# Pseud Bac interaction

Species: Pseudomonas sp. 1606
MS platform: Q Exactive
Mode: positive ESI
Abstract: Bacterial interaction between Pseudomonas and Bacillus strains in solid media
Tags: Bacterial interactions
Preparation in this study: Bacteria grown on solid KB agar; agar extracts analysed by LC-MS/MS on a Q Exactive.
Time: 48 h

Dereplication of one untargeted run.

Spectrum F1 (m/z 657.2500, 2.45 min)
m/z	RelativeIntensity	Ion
120.0808	100	C8H10N+
127.0505	14	C5H7N2O2+
145.0610	17	C5H9N2O3+
166.0865	27	C9H12NO2+
173.0553	25	C6H9N2O4+
177.1023	48	C10H13N2O+
198.0871	5	C8H12N3O3+
205.0975	12	C11H13N2O2+
235.1077	28	C12H15N2O3+
281.1136	38
288.0826	22	C10H14N3O7+
389.1467	6	C18H21N4O6+
453.1621	25	C19H25N4O9+
657.2573	6	C30H37N6O11+ precursor
Annotation: Likely formula C30H36N6O11 ([M+H]+, ion C30H37N6O11+). Class: Polypeptides.
Structure candidates for C30H36N6O11 [M+H]+, most likely first: 20% NCC(=O)NC(Cc1ccccc1)C(=O)NC(CC(=O)O)C(=O)NCC(=O)NC(CC(=O)O)C(=O)NC(Cc1ccccc1)C(=O)O (in silico); 3% NC(Cc1ccccc1)C(=O)NCC(=O)NC(CC(=O)O)C(=O)NCC(=O)NC(CC(=O)O)C(=O)NC(Cc1ccccc1)C(=O)O (in silico); 77% none of these

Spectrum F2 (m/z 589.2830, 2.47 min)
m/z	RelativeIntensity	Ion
86.0965	100	C5H12N+
127.0501	11	C5H7N2O2+
132.1016	10	C6H14NO2+
143.1179	9	C7H15N2O+
145.0608	10	C5H9N2O3+
173.0559	21	C6H9N2O4+
240.1343	19	C11H18N3O3+
241.1181	8	C11H17N2O4+
258.1446	13	C11H20N3O4+
286.1393	16	C12H20N3O5+
304.1516	8
355.1622	6	C15H23N4O6+
383.1572	6	C16H23N4O7+
401.1662	17	C16H25N4O8+
Annotation: Likely formula C24H40N6O11 ([M+H]+, ion C24H41N6O11+).

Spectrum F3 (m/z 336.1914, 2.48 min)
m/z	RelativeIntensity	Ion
75.0556	11	C2H7N2O+
86.0965	30	C5H12N+
120.0808	74	C8H10N+
132.1028	2
143.1179	100	C7H15N2O+
166.0867	20	C9H12NO2+
171.1128	13	C8H15N2O2+
189.1229	8	C8H17N2O3+
205.0972	9	C11H13N2O2+
Annotation: Likely formula C17H25N3O4 ([M+H]+, ion C17H26N3O4+).
Structure candidates for C17H25N3O4 [M+H]+, most likely first: 20% Gly-Leu-Phe, CC(C)CC(NC(=O)CN)C(=O)NC(Cc1ccccc1)C(=O)O; 5% Leu-Gly-Phe, CC(C)CC(N)C(=O)NCC(=O)NC(Cc1ccccc1)C(=O)O; 4% Val-Ala-Phe, CC(NC(=O)C(N)C(C)C)C(=O)NC(Cc1ccccc1)C(=O)O; 71% none of these

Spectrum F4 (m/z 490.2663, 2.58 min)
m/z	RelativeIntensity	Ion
86.0966	39	C5H12N+
120.0807	58	C8H10N+
127.0866	23	C6H11N2O+
132.1020	19	C6H14NO2+
143.1178	7	C7H15N2O+
155.0814	55	C7H11N2O2+
212.1033	38	C9H14N3O3+
217.1339	50	C13H17N2O+
245.1287	34	C14H17N2O2+
246.1451	6	C10H20N3O4+
302.1497	18	C16H20N3O3+
343.1978	100	C15H27N4O5+
359.1718	12	C18H23N4O4+
490.2658	100	C24H36N5O6+ precursor
Annotation: Likely formula C24H35N5O6 ([M+H]+, ion C24H36N5O6+). Class: Polypeptides.

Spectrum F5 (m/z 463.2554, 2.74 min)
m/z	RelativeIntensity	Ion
86.0965	47	C5H12N+
87.0555	4	C3H7N2O+
116.0706	33	C5H10NO2+
120.0808	14	C8H10N+
162.0915	5	C10H12NO+
207.1129	100	C11H15N2O2+
229.1548	19	C11H21N2O3+
235.1077	71	C12H15N2O3+
303.1712	3
348.1917	11	C18H26N3O4+
Annotation: Likely formula C23H34N4O6 ([M+H]+, ion C23H35N4O6+). Class: Polypeptides.
Structure candidates for C23H34N4O6 [M+H]+, most likely first: 7% CCC(C)C(NC(=O)C(Cc1ccccc1)NC(=O)C(N)CO)C(=O)N1CCCC1C(=O)O (in silico); 7% CC(C)CC(NC(=O)C(Cc1ccccc1)NC(=O)C(N)CO)C(=O)N1CCCC1C(=O)O (in silico); 86% none of these

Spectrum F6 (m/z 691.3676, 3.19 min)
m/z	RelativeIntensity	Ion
86.0966	84	C5H12N+
116.0707	35	C5H10NO2+
120.0810	60	C8H10N+
183.1127	40	C9H15N2O2+
201.1236	100	C9H17N2O3+
207.1130	54	C11H15N2O2+
229.1189	40
229.1550	23	C11H21N2O3+
235.1080	28	C12H15N2O3+
298.1394	66	C13H20N3O5+
316.1498	25	C13H22N3O6+
445.2104	26	C24H31NO7+•
548.3097	29
576.3049	26
Annotation: Likely formula C33H50N6O10 ([M+H]+, ion C33H51N6O10+). Class: Polypeptides.

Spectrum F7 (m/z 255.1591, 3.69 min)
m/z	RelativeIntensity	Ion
97.0649	8	C6H9O+
111.0440	4	C6H7O2+
125.0597	24	C7H9O2+
127.0753	3
153.0909	12	C9H13O2+
167.1066	4
181.1587	8	C12H21O+
209.1536	66	C13H21O2+
237.1485	100	C14H21O3+
255.1591	3	C14H23O4+ precursor
Annotation: Likely formula C14H22O4 ([M+H]+, ion C14H23O4+).

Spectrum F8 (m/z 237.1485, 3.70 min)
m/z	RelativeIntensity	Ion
95.0484	4	C6H7O+
97.0648	21	C6H9O+
111.0438	16	C6H7O2+
121.1007	4	C9H13+
125.0597	58	C7H9O2+
127.0752	4	C7H11O2+
149.9069	3
153.0914	22	C9H13O2+
160.0687	23
172.9771	6
181.1589	8	C12H21O+
204.9252	4
209.1533	100	C13H21O2+
237.1471	31	C14H21O3+ precursor
Annotation: Composition C14H21O3+; not identified further.

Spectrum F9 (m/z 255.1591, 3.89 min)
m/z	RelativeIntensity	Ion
85.1012	3
125.0596	9	C7H9O2+
139.0753	7	C8H11O2+
153.0910	13	C9H13O2+
155.1068	4
181.1581	5	C12H21O+
209.1535	58	C13H21O2+
237.1486	100	C14H21O3+
255.1598	4	C14H23O4+ precursor
Annotation: Likely formula C14H22O4 ([M+H]+, ion C14H23O4+).

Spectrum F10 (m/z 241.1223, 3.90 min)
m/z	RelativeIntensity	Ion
141.0701	5	C11H9+
153.0700	5	C12H9+
155.0857	4
165.0694	4
166.0778	10
167.0855	5	C13H11+
179.0853	7	C14H11+
180.0931	4
181.1012	100	C14H13+
195.1167	23	C15H15+
205.1016	2
223.1120	6	C16H15O+
241.1222	13	C16H17O2+ precursor
Annotation: Composition C16H17O2+; not identified further.

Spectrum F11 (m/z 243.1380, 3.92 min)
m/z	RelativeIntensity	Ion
129.0699	26	C10H9+
141.0698	41	C11H9+
143.0857	38	C11H11+
155.0855	43	C12H11+
165.0699	15	C13H9+
169.1014	37	C13H13+
179.0858	18	C14H11+
181.1012	26	C14H13+
183.0807	11	C13H11O+
183.1168	88	C14H15+
197.1324	17	C15H17+
207.1169	67	C16H15+
225.1276	100	C16H17O+
243.1377	31	C16H19O2+ precursor
Annotation: Composition C16H19O2+; not identified further.

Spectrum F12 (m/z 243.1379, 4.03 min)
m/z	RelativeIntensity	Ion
129.0698	22	C10H9+
141.0697	47	C11H9+
143.0855	48	C11H11+
155.0854	40	C12H11+
165.0698	16	C13H9+
169.1011	38	C13H13+
179.0855	18	C14H11+
181.1011	24	C14H13+
183.1167	87	C14H15+
197.0959	12	C14H13O+
197.1323	21	C15H17+
207.1167	62	C16H15+
225.1274	100	C16H17O+
243.1379	31	C16H19O2+ precursor
Annotation: Composition C16H19O2+; not identified further.
Structure candidates, most likely first: 29% 6-[2-[(E)-3-hydroxybut-1-enyl]phenyl]hex-5-enoic acid, CC(O)C=Cc1ccccc1C=CCCCC(=O)O as [M+H-H2O]+; 4% O=C1CCC2(O1)C1CCC2Cc2ccccc2C1 as [M+H]+; 3% O=C(O)CCC1(O)C2CCC1Cc1ccccc1C2 as [M+H-H2O]+; 64% none of these

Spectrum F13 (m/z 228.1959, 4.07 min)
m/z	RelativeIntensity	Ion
81.0700	40	C6H9+
83.0857	34	C6H11+
93.0698	11	C7H9+
95.0855	100	C7H11+
97.1012	22	C7H13+
109.1012	57	C8H13+
119.0856	15	C9H11+
133.1013	22	C10H13+
147.1171	13	C11H15+
151.1482	11	C11H19+
175.1481	73	C13H19+
193.1586	33	C13H21O+
211.1686	13	C13H23O2+
228.1972	13	C13H26NO2+ precursor
Annotation: Composition C13H26NO2+; not identified further. Class: Fatty Acyls.

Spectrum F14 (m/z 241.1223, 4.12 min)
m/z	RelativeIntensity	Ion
129.0698	23	C10H9+
143.0855	6	C11H11+
155.0860	5	C12H11+
166.0780	3
171.1168	34	C13H15+
181.1012	21	C14H13+
183.0805	35	C13H11O+
195.1169	14	C15H15+
199.1116	100	C14H15O+
223.1126	6	C16H15O+
241.1224	28	C16H17O2+ precursor
Annotation: Composition C16H17O2+; not identified further.

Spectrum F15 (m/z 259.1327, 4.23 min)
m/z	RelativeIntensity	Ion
129.0697	10	C10H9+
141.0701	3
143.0856	4
155.0856	8	C12H11+
171.1169	12	C13H15+
181.1013	14	C14H13+
183.0803	10	C13H11O+
195.1175	4	C15H15+
199.1117	100	C14H15O+
201.0907	8	C13H13O2+
241.1222	7	C16H17O2+
Annotation: Likely formula C16H18O3 ([M+H]+, ion C16H19O3+).

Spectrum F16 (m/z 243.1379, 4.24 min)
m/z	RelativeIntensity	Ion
85.0285	100	C4H5O2+
117.0698	11	C9H9+
129.0697	15	C10H9+
131.0852	8	C10H11+
141.0698	30	C11H9+
143.0855	13	C11H11+
145.1009	7	C11H13+
155.0854	18	C12H11+
157.1012	15	C12H13+
159.0805	8	C11H11O+
167.0856	9	C13H11+
183.1169	13	C14H15+
197.1323	15	C15H17+
207.1169	7	C16H15+
Annotation: Composition C16H19O2+; not identified further.

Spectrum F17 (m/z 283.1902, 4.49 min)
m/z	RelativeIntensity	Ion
97.0648	10	C6H9O+
153.0911	22	C9H13O2+
209.1898	4	C14H25O+
237.1849	60	C15H25O2+
265.1797	100	C16H25O3+
Annotation: Likely formula C16H26O4 ([M+H]+, ion C16H27O4+).

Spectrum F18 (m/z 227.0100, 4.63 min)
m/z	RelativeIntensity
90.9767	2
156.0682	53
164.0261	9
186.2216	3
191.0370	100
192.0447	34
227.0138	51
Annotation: Unknown.

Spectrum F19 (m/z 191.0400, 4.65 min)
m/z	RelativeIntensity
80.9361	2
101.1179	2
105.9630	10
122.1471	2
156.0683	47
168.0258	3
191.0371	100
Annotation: Unassigned.

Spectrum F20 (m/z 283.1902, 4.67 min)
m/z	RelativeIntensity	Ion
85.1014	3
97.0648	8	C6H9O+
107.0856	2
111.0437	4	C6H7O2+
153.0910	24	C9H13O2+
155.1068	4
195.1380	2
209.1902	8	C14H25O+
237.1850	62	C15H25O2+
265.1797	100	C16H25O3+
283.1910	7	C16H27O4+ precursor
Annotation: Likely formula C16H26O4 ([M+H]+, ion C16H27O4+).

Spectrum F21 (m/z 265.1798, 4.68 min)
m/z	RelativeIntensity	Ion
79.0545	3
81.0701	3
85.1013	5	C6H13+
97.0649	16	C6H9O+
107.0859	4
111.0443	4	C6H7O2+
111.0804	3
153.0913	46	C9H13O2+
155.1064	3
159.0902	3
195.1388	5	C12H19O2+
209.1909	11	C14H25O+
237.1848	100	C15H25O2+
265.1798	48	C16H25O3+ precursor
Annotation: Composition C16H25O3+; not identified further.

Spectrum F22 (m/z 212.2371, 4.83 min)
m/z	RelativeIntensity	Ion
83.0857	33	C6H11+
85.1014	2	C6H13+
88.9526	29
97.1012	23	C7H13+
106.9630	3
111.1169	6	C8H15+
111.9378	1
129.9342	2
129.9792	5
147.9448	2
147.9691	3
147.9898	12
170.9853	1
212.2372	100	C14H30N+ precursor
Annotation: Composition C14H30N+; not identified further.

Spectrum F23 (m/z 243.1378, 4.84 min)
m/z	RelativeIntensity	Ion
129.0697	20	C10H9+
141.0698	38	C11H9+
143.0855	43	C11H11+
155.0855	40	C12H11+
165.0697	15	C13H9+
169.1013	36	C13H13+
179.0853	14	C14H11+
181.1006	26	C14H13+
183.0811	12	C13H11O+
183.1168	79	C14H15+
197.1319	17	C15H17+
207.1167	65	C16H15+
225.1275	100	C16H17O+
243.1383	32	C16H19O2+ precursor
Annotation: Composition C16H19O2+; not identified further.

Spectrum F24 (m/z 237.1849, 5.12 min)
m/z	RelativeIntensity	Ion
85.1013	11	C6H13+
111.0440	26	C6H7O2+
123.0440	2	C7H7O2+
153.0911	76	C9H13O2+
172.9770	7
195.1382	13	C12H19O2+
237.1848	100	C15H25O2+ precursor
Annotation: C15H24O2, seen as [M+H]+. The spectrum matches 2-n-hexyl-5-n-propylresorcinol, c1c(CCC)cc(O)c(CCCCCC)c1O (MSI level 2). Class: Benzenoids / Benzene and substituted derivatives.

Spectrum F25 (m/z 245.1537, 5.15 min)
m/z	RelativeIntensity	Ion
79.0545	56	C6H7+
81.0701	66	C6H9+
91.0542	57	C7H7+
93.0699	100	C7H9+
105.0699	67	C8H9+
117.0699	47	C9H9+
119.0858	30	C9H11+
129.0701	43	C10H9+
131.0855	99	C10H11+
143.0854	89	C11H11+
145.1012	56	C11H13+
157.1012	39	C12H13+
185.1328	63	C14H17+
245.1534	61	C16H21O2+ precursor
Annotation: Composition C16H21O2+; not identified further.

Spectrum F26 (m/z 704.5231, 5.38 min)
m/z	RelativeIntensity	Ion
79.0543	3
81.0701	14	C6H9+
83.0856	9	C6H11+
85.1011	8	C6H13+
93.0698	2
95.0856	16	C7H11+
97.1013	8	C7H13+
109.1013	8	C8H13+
121.1009	4
135.1165	7	C10H15+
239.2377	2
563.5032	100	C36H67O4+
Annotation: Level 3: PE 33:1 | C38H74NO8P | [M+H]+. Sum composition; the individual chains are not resolved.

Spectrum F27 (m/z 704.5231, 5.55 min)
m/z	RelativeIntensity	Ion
81.0700	14	C6H9+
83.0857	9	C6H11+
85.1012	3
93.0701	3
95.0855	18	C7H11+
97.1013	3
109.1012	11	C8H13+
121.1011	7	C9H13+
123.1168	2
135.1171	4
137.1329	3
239.2365	2
294.2772	3
563.5032	100	C36H67O4+
Annotation: Lipid: PE 33:1 (C38H74NO8P, [M+H]+).

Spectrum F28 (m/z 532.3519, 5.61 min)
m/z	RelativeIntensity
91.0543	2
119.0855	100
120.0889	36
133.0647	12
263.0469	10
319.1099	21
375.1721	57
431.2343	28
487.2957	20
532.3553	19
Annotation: No confident match or formula.

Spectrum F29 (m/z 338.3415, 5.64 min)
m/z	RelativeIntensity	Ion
81.0700	29	C6H9+
83.0857	44	C6H11+
85.1014	14	C6H13+
95.0856	35	C7H11+
97.1012	52	C7H13+
109.1013	23	C8H13+
111.1167	22	C8H15+
114.0915	18	C6H12NO+
121.1010	23	C9H13+
135.1169	31	C10H15+
149.1327	17	C11H17+
303.3039	29	C22H39+
321.3159	37	C22H41O+
338.3415	100	C22H44NO+ precursor
Annotation: Composition C22H44NO+; not identified further. Class: Fatty Acyls.

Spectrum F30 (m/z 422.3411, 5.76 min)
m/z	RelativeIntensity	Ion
153.0698	18	C12H9+
155.0857	8	C12H11+
165.0693	15	C13H9+
166.0777	10
167.0856	46	C13H11+
180.0939	18	C14H12+•
181.1011	9	C14H13+
193.1012	20	C15H13+
195.1168	100	C15H15+
364.3004	6	C26H38N+
390.3157	7	C28H40N+
404.3297	19
405.3401	8
422.3426	65	C29H44NO+ precursor
Annotation: Composition C29H44NO+; not identified further.

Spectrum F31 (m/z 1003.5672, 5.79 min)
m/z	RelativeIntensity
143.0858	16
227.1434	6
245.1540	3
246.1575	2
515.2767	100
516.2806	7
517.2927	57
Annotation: Unknown.

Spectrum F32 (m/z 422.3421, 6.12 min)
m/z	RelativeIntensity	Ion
84.0444	28	C4H6NO+
141.0698	25	C11H9+
143.0857	62	C11H11+
153.0697	26	C12H9+
165.0705	46	C13H9+
166.0778	31	C13H10+•
167.0854	100	C13H11+
180.0936	17	C14H12+•
181.1008	37	C14H13+
193.1013	38	C15H13+
195.1170	69	C15H15+
208.1116	34	C15H14N+
404.3308	33	C29H42N+
422.3439	96	C29H44NO+ precursor
Annotation: Composition C29H44NO+; not identified further.
